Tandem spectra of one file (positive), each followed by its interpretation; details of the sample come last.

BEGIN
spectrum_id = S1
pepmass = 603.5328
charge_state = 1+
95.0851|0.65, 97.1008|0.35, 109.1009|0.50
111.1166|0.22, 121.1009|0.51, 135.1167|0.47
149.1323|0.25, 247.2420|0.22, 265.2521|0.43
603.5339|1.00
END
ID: Composition C39H71O4+; not identified further. (p = 1.00). tR 72.2 min.
Peak formulas, by exact mass: 95.0851 C7H11+; 97.1008 C7H13+; 109.1009 C8H13+; 111.1166 C8H15+; 121.1009 C9H13+; 135.1167 C10H15+; 149.1323 C11H17+; 247.2420 C18H31+; 265.2521 C18H33O+; 603.5339 C39H71O4+ (precursor)

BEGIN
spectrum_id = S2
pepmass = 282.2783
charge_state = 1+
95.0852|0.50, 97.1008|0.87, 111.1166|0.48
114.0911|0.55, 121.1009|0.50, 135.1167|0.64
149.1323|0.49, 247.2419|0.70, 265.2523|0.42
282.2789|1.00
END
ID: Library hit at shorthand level: FA 18:1 amide | C18H35NO | [M+H]+. tR 72.3 min.
Peak formulas, by exact mass: 95.0852 C7H11+; 97.1008 C7H13+; 111.1166 C8H15+; 114.0911 C6H12NO+; 121.1009 C9H13+; 135.1167 C10H15+; 149.1323 C11H17+; 247.2419 C18H31+ (loss of H2O + NH3); 265.2523 C18H33O+ (loss of NH3); 282.2789 C18H36NO+ (precursor)

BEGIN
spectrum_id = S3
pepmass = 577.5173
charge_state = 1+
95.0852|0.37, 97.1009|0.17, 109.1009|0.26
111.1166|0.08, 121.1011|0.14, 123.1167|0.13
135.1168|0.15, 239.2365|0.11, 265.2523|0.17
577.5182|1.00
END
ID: Composition C37H69O4+; not identified further. (p = 1.00). tR 72.4 min.
Peak formulas, by exact mass: 95.0852 C7H11+; 97.1009 C7H13+; 109.1009 C8H13+; 111.1166 C8H15+; 121.1011 C9H13+; 123.1167 C9H15+; 135.1168 C10H15+; 239.2365 C16H31O+; 265.2523 C18H33O+; 577.5182 C37H69O4+ (precursor)

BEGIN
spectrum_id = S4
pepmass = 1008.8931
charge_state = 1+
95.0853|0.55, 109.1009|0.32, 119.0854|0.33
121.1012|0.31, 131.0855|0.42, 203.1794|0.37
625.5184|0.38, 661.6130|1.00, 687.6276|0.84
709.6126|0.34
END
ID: Level 3: TG 62:6 | C65H114O6 | [M+NH4]+. tR 72.5 min.
Peak formulas, by exact mass: 95.0853 C7H11+; 109.1009 C8H13+; 119.0854 C9H11+; 121.1012 C9H13+; 131.0855 C10H11+; 203.1794 C15H23+; 625.5184 C41H69O4+; 661.6130 C43H81O4+; 687.6276 C45H83O4+; 709.6126 C47H81O4+

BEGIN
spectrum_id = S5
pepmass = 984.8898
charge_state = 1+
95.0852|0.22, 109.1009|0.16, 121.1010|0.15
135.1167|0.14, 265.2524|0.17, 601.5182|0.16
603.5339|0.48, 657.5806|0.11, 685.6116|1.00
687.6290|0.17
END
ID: Lipid: TG 60:4 (C63H114O6, [M+NH4]+). tR 72.6 min.
Peak formulas, by exact mass: 95.0852 C7H11+; 109.1009 C8H13+; 121.1010 C9H13+; 135.1167 C10H15+; 265.2524 C18H33O+; 601.5182 C39H69O4+; 603.5339 C39H71O4+; 657.5806 C43H77O4+; 685.6116 C45H81O4+; 687.6290 C45H83O4+

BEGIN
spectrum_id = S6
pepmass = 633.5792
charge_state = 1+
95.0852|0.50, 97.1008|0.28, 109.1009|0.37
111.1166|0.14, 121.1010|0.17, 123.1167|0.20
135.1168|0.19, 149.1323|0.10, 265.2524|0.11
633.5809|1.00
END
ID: Best ion formula, uncertain: C41H77O4+. (p = 0.81). tR 72.6 min.
Peak formulas, by exact mass: 95.0852 C7H11+; 97.1008 C7H13+; 109.1009 C8H13+; 111.1166 C8H15+; 121.1010 C9H13+; 123.1167 C9H15+; 135.1168 C10H15+; 149.1323 C11H17+; 265.2524 C18H33O+; 633.5809 C41H77O4+ (precursor)

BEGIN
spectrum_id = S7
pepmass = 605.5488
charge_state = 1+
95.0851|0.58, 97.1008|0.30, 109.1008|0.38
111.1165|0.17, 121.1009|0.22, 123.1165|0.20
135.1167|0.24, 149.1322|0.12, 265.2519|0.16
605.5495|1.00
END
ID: Composition C39H73O4+; not identified further. Likely class: Glycerolipids. (p = 0.96). tR 72.9 min.
Peak formulas, by exact mass: 95.0851 C7H11+; 97.1008 C7H13+; 109.1008 C8H13+; 111.1165 C8H15+; 121.1009 C9H13+; 123.1165 C9H15+; 135.1167 C10H15+; 149.1322 C11H17+; 265.2519 C18H33O+; 605.5495 C39H73O4+ (precursor)

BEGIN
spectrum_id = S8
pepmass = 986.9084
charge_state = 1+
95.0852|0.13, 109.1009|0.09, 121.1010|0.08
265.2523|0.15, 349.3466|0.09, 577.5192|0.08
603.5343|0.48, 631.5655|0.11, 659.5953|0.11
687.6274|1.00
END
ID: [M+NH4]+ of TG 60:3, C63H116O6 (rule-based lipid annotation). tR 73.0 min.
Peak formulas, by exact mass: 95.0852 C7H11+; 109.1009 C8H13+; 121.1010 C9H13+; 265.2523 C18H33O+; 349.3466 C24H45O+; 577.5192 C37H69O4+; 603.5343 C39H71O4+; 631.5655 C41H75O4+; 659.5953 C43H79O4+; 687.6274 C45H83O4+

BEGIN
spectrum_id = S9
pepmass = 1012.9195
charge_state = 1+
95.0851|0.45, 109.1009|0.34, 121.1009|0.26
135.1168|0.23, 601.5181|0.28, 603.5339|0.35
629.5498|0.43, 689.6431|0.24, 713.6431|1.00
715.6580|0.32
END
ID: triacylglycerol; TG 62:4; C65H118O6; [M+NH4]+. tR 73.2 min.
Peak formulas, by exact mass: 95.0851 C7H11+; 109.1009 C8H13+; 121.1009 C9H13+; 135.1168 C10H15+; 601.5181 C39H69O4+; 603.5339 C39H71O4+; 629.5498 C41H73O4+; 689.6431 C45H85O4+; 713.6431 C47H85O4+; 715.6580 C47H87O4+

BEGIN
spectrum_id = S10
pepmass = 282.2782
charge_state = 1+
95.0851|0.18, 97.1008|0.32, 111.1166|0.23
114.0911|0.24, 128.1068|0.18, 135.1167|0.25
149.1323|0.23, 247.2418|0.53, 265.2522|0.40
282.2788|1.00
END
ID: C18H35NO, seen as [M+H]+: FA 18:1 amide. tR 73.3 min.
Peak formulas, by exact mass: 95.0851 C7H11+; 97.1008 C7H13+; 111.1166 C8H15+; 114.0911 C6H12NO+; 128.1068 C7H14NO+; 135.1167 C10H15+; 149.1323 C11H17+; 247.2418 C18H31+ (loss of H2O + NH3); 265.2522 C18H33O+ (loss of NH3); 282.2788 C18H36NO+ (precursor)

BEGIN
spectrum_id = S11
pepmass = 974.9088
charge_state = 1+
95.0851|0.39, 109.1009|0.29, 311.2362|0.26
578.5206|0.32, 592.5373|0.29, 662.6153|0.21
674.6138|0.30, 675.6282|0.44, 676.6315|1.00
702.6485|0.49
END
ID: Lipid: TG 59:2 (C62H116O6, [M+NH4]+). tR 73.3 min.
Peak formulas, by exact mass: 95.0851 C7H11+; 109.1009 C8H13+; 311.2362 C22H31O+; 675.6282 C44H83O4+; 702.6485 C46H86O4+•

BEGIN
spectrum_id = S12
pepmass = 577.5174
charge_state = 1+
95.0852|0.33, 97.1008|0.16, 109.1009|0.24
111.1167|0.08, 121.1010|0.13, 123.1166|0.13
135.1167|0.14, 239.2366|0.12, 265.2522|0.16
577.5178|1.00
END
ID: Composition C37H69O4+; not identified further. (p = 1.00). tR 73.6 min.
Peak formulas, by exact mass: 95.0852 C7H11+; 97.1008 C7H13+; 109.1009 C8H13+; 111.1167 C8H15+; 121.1010 C9H13+; 123.1166 C9H15+; 135.1167 C10H15+; 239.2366 C16H31O+; 265.2522 C18H33O+; 577.5178 C37H69O4+ (precursor)

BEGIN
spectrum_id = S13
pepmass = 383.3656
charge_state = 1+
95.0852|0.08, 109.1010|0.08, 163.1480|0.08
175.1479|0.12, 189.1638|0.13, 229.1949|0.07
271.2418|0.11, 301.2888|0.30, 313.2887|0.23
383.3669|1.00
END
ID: Composition C28H47+; not identified further. (p = 0.95). tR 73.6 min.
Peak formulas, by exact mass: 95.0852 C7H11+; 109.1010 C8H13+; 163.1480 C12H19+; 175.1479 C13H19+; 189.1638 C14H21+; 229.1949 C17H25+; 271.2418 C20H31+; 301.2888 C22H37+ (loss of C6H10); 313.2887 C23H37+ (loss of C5H10); 383.3669 C28H47+ (precursor)

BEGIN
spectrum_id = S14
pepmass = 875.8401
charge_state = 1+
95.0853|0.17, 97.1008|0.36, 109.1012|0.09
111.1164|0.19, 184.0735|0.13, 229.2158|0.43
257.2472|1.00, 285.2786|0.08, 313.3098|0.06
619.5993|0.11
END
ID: C57H111O5+; most likely C57H110O5 as [M+H]+. No structure assigned. (p = 0.92). tR 73.6 min.
Peak formulas, by exact mass: 95.0853 C7H11+; 97.1008 C7H13+; 109.1012 C8H13+; 111.1164 C8H15+; 184.0735 C9H12O4+•; 229.2158 C14H29O2+; 257.2472 C16H33O2+; 285.2786 C18H37O2+; 313.3098 C20H41O2+; 619.5993 C41H79O3+

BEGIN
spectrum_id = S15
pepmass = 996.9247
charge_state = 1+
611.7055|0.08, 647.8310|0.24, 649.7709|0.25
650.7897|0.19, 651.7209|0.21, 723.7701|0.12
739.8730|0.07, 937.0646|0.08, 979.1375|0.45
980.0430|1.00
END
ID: No annotation. tR 73.9 min.

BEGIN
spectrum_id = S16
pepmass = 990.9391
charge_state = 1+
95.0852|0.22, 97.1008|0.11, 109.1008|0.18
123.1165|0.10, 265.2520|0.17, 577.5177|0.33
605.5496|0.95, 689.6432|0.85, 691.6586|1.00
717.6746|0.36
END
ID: [M+NH4]+ of TG 60:1, C63H120O6 (rule-based lipid annotation). tR 74.1 min.
Peak formulas, by exact mass: 95.0852 C7H11+; 97.1008 C7H13+; 109.1008 C8H13+; 123.1165 C9H15+; 265.2520 C18H33O+; 577.5177 C37H69O4+; 605.5496 C39H73O4+; 689.6432 C45H85O4+; 691.6586 C45H87O4+; 717.6746 C47H89O4+

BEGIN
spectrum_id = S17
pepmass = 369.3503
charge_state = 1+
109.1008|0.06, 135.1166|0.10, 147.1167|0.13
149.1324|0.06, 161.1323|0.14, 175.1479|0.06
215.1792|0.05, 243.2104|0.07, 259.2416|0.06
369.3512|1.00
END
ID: Composition C27H45+; not identified further. (p = 1.00). tR 74.3 min.
Peak formulas, by exact mass: 109.1008 C8H13+; 135.1166 C10H15+; 147.1167 C11H15+; 149.1324 C11H17+; 161.1323 C12H17+; 175.1479 C13H19+; 215.1792 C16H23+; 243.2104 C18H27+; 259.2416 C19H31+; 369.3512 C27H45+ (precursor)

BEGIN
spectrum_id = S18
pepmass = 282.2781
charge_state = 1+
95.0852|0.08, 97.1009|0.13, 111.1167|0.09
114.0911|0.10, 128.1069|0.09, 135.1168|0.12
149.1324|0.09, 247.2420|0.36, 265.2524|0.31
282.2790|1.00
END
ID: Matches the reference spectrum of FA 18:1 amide: C18H35NO, ion [M+H]+. tR 74.4 min.
Peak formulas, by exact mass: 95.0852 C7H11+; 97.1009 C7H13+; 111.1167 C8H15+; 114.0911 C6H12NO+; 128.1069 C7H14NO+; 135.1168 C10H15+; 149.1324 C11H17+; 247.2420 C18H31+ (loss of H2O + NH3); 265.2524 C18H33O+ (loss of NH3); 282.2790 C18H36NO+ (precursor)

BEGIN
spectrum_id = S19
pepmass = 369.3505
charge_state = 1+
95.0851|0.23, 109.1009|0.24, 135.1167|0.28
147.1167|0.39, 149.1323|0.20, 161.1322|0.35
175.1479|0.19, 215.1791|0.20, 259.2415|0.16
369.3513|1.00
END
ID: Composition C27H45+; not identified further. (p = 1.00). tR 75.4 min.
Peak formulas, by exact mass: 95.0851 C7H11+; 109.1009 C8H13+; 135.1167 C10H15+; 147.1167 C11H15+; 149.1323 C11H17+; 161.1322 C12H17+; 175.1479 C13H19+; 215.1791 C16H23+; 259.2415 C19H31+; 369.3513 C27H45+ (precursor)

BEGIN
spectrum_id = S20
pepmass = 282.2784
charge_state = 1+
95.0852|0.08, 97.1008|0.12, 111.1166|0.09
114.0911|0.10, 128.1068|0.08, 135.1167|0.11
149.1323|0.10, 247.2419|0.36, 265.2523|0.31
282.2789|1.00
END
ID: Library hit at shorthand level: FA 18:1 amide | C18H35NO | [M+H]+. tR 75.5 min.
Peak formulas, by exact mass: 95.0852 C7H11+; 97.1008 C7H13+; 111.1166 C8H15+; 114.0911 C6H12NO+; 128.1068 C7H14NO+; 135.1167 C10H15+; 149.1323 C11H17+; 247.2419 C18H31+ (loss of H2O + NH3); 265.2523 C18H33O+ (loss of NH3); 282.2789 C18H36NO+ (precursor)

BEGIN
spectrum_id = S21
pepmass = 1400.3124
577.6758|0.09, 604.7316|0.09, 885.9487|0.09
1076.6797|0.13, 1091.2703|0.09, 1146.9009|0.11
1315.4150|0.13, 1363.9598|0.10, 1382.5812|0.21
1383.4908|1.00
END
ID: Unassigned. tR 76.0 min.

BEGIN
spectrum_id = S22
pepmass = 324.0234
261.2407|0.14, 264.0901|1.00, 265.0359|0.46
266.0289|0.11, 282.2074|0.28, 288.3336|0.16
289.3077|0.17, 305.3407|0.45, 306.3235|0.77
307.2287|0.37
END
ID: No annotation. tR 76.2 min.

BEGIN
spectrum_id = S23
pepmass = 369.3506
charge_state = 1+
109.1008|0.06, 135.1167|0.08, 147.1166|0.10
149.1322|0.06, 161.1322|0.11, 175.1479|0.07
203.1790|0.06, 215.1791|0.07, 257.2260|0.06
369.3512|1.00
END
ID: Composition C27H45+; not identified further. (p = 1.00). tR 76.4 min.
Peak formulas, by exact mass: 109.1008 C8H13+; 135.1167 C10H15+; 147.1166 C11H15+; 149.1322 C11H17+; 161.1322 C12H17+; 175.1479 C13H19+; 203.1790 C15H23+; 215.1791 C16H23+; 257.2260 C19H29+; 369.3512 C27H45+ (precursor)

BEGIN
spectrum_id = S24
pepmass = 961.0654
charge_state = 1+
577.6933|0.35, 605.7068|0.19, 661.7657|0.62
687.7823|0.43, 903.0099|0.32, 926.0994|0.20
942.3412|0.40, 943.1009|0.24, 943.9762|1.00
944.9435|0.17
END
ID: No annotation. tR 76.8 min.

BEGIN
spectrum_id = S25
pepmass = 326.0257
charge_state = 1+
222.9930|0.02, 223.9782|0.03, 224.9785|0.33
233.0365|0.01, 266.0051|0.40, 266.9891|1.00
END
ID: Formula C12H11N3O4S2 ([M+H]+), rings plus double bonds: 9. No structure assigned. tR 76.9 min.
Peak formulas, by exact mass: 224.9785 C8H5N2O2S2+; 266.0051 C10H8N3O2S2+ (loss of C2H4O2); 266.9891 C10H7N2O3S2+ (loss of C2H5NO)

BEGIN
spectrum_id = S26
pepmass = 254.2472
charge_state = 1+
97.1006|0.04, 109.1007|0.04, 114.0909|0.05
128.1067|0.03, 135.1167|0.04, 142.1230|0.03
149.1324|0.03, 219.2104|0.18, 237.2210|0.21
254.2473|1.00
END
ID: C16H32NO+; most likely C16H31NO as [M+H]+. No structure assigned. (p = 0.91). tR 77.7 min.
Peak formulas, by exact mass: 97.1006 C7H13+; 109.1007 C8H13+; 114.0909 C6H12NO+; 128.1067 C7H14NO+; 135.1167 C10H15+; 142.1230 C8H16NO+; 219.2104 C16H27+ (loss of H2O + NH3); 237.2210 C16H29O+ (loss of NH3); 254.2473 C16H32NO+ (precursor)

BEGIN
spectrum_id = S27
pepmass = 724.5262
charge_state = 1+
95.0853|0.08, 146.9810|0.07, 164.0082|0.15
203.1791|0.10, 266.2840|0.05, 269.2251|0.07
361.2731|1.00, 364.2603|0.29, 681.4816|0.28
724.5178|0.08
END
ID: Composition C41H75NO7P+; not identified further. (p = 1.00). tR 78.2 min.
Peak formulas, by exact mass: 95.0853 C7H11+; 203.1791 C15H23+; 266.2840 C18H36N+; 269.2251 C20H29+; 361.2731 C23H37O3+; 364.2603 C18H39NO4P+; 681.4816 C39H70O7P+ (loss of C2H5N)

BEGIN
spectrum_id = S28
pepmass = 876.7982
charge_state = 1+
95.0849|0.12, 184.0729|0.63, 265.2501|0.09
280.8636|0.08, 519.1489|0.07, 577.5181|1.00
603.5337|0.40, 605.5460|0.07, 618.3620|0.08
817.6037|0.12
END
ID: Level 3: TG 52:2 | C55H102O6 | [M+NH4]+. tR 78.5 min.
Peak formulas, by exact mass: 95.0849 C7H11+; 577.5181 C37H69O4+; 603.5337 C39H71O4+

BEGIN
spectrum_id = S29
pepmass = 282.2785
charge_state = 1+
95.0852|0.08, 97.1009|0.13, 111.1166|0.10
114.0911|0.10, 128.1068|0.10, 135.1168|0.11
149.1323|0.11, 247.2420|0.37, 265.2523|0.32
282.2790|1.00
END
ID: [M+H]+ of FA 18:1 amide, C18H35NO; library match, given at the level the spectrum supports. tR 78.5 min.
Peak formulas, by exact mass: 95.0852 C7H11+; 97.1009 C7H13+; 111.1166 C8H15+; 114.0911 C6H12NO+; 128.1068 C7H14NO+; 135.1168 C10H15+; 149.1323 C11H17+; 247.2420 C18H31+ (loss of H2O + NH3); 265.2523 C18H33O+ (loss of NH3); 282.2790 C18H36NO+ (precursor)

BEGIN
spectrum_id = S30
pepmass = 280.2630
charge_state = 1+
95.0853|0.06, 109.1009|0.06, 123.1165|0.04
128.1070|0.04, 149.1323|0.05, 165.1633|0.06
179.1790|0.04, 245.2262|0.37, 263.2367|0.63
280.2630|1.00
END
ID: Composition C18H34NO+; not identified further. Likely class: Fatty Acyls. (p = 1.00). tR 78.7 min.
Peak formulas, by exact mass: 95.0853 C7H11+; 109.1009 C8H13+; 123.1165 C9H15+; 128.1070 C7H14NO+; 149.1323 C11H17+; 165.1633 C12H21+; 179.1790 C13H23+; 245.2262 C18H29+ (loss of H2O + NH3); 263.2367 C18H31O+ (loss of NH3); 280.2630 C18H34NO+ (precursor)

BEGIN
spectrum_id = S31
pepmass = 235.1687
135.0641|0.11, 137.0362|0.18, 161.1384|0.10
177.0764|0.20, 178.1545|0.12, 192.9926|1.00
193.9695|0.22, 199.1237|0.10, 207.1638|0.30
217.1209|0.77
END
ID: Unassigned. tR 79.0 min.

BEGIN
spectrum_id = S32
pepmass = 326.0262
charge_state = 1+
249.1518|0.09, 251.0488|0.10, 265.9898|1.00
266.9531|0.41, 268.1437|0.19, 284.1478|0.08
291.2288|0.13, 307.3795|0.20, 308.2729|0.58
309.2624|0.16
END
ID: Unknown. tR 79.0 min.

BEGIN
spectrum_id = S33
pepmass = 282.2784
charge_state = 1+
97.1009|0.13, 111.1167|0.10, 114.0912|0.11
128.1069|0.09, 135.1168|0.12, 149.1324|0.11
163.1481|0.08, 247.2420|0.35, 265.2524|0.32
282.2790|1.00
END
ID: Lipid FA 18:1 amide (C18H35NO, [M+H]+), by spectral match. tR 79.6 min.
Peak formulas, by exact mass: 97.1009 C7H13+; 111.1167 C8H15+; 114.0912 C6H12NO+; 128.1069 C7H14NO+; 135.1168 C10H15+; 149.1324 C11H17+; 247.2420 C18H31+ (loss of H2O + NH3); 265.2524 C18H33O+ (loss of NH3); 282.2790 C18H36NO+ (precursor)

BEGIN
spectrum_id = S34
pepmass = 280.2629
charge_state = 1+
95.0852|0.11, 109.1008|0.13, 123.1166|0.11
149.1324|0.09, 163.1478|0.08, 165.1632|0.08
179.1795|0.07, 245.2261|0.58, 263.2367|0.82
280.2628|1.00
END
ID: Composition C18H34NO+; not identified further. (p = 1.00). tR 79.7 min.
Peak formulas, by exact mass: 95.0852 C7H11+; 109.1008 C8H13+; 123.1166 C9H15+; 149.1324 C11H17+; 163.1478 C12H19+; 165.1632 C12H21+; 179.1795 C13H23+; 245.2261 C18H29+ (loss of H2O + NH3); 263.2367 C18H31O+ (loss of NH3); 280.2628 C18H34NO+ (precursor)

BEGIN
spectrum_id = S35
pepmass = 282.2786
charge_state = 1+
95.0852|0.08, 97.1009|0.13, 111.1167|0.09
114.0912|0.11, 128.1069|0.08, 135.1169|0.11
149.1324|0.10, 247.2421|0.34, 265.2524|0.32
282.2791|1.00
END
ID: Lipid FA 18:1 amide (C18H35NO, [M+H]+), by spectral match. tR 80.6 min.
Peak formulas, by exact mass: 95.0852 C7H11+; 97.1009 C7H13+; 111.1167 C8H15+; 114.0912 C6H12NO+; 128.1069 C7H14NO+; 135.1169 C10H15+; 149.1324 C11H17+; 247.2421 C18H31+ (loss of H2O + NH3); 265.2524 C18H33O+ (loss of NH3); 282.2791 C18H36NO+ (precursor)

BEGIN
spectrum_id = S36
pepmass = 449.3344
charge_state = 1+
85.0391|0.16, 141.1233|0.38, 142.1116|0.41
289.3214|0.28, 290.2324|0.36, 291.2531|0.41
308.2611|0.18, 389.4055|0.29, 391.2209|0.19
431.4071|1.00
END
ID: Unknown. tR 80.7 min.

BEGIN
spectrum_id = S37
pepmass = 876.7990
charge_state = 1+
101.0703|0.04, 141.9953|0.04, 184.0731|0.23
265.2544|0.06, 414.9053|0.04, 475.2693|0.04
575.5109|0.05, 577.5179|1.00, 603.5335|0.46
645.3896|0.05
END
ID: triacylglycerol; TG 52:2; C55H102O6; [M+NH4]+. tR 80.7 min.
Peak formulas, by exact mass: 577.5179 C37H69O4+; 603.5335 C39H71O4+

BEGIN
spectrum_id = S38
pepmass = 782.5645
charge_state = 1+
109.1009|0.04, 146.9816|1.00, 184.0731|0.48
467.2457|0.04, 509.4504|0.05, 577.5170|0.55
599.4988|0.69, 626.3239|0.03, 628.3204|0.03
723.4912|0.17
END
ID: [M+Na]+ of PC 34:1, C42H82NO8P. (p = 0.96). tR 81.3 min.
Peak formulas, by exact mass: 109.1009 C8H13+; 146.9816 C2H5NaO4P+; 599.4988 C37H68NaO4+; 723.4912 C39H73NaO8P+ (loss of C3H9N)

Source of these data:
Species: Homo sapiens
MS platform: LTQ Orbitrap Velos
Study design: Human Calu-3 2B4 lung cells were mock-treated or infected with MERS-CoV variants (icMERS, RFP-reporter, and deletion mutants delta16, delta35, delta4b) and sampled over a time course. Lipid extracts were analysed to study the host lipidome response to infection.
This injection: treatment: MERS-CoV delta4b mutant infection; method: lipidomics, positive mode; material: Calu-3 2B4 cells; time: 12 hours
Title: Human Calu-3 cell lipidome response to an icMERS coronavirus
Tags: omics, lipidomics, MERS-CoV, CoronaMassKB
